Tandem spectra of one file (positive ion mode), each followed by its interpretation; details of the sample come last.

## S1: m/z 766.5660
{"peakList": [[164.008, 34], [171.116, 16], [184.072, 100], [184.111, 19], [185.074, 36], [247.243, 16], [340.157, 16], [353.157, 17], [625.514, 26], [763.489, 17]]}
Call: ether phosphatidylcholine; PC O-36:5; C44H80NO7P; [M+H]+. tR 10.9 min.
Annotated peaks: m/z 171.116 C13H15+ | m/z 184.072 C5H15NO4P+ | m/z 184.111 C13H14N+ | m/z 247.243 C18H31+

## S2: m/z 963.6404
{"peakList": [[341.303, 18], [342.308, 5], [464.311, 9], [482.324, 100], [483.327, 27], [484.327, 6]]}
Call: Ion formula C46H97N2O14P2+; adduct and structure open. Class: Glycerophospholipids. tR 7.2 min.
Annotated peaks: m/z 341.303 C21H41O3+

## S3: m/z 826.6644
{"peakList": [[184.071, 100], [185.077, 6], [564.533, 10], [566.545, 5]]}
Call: ether phosphatidylcholine; PC O-40:3; C48H92NO7P; [M+H]+. tR 7.6 min.
Annotated peaks: m/z 184.071 C5H15NO4P+ | m/z 564.533 C36H70NO3+ | m/z 566.545 C36H72NO3+

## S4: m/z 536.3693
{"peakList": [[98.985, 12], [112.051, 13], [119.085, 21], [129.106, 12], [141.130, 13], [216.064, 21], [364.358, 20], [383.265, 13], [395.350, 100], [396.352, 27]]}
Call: lysophosphatidylethanolamine; LPE 22:1; C27H54NO7P; [M+H]+. tR 7.9 min.
Annotated peaks: m/z 98.985 H4O4P+ | m/z 119.085 C9H11+ | m/z 364.358 C24H46NO+ | m/z 395.350 C25H47O3+

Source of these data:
Organism or sample type: Homo sapiens
Acquired on: maXis
Run details: material: cystic fibrosis sputum; dose: pH 7; treatment: culture in medium at set pH; clinical group: cystic fibrosis
Project: WinCF pH Experiment Dec 2015
Keywords: Cystic Fibrosis
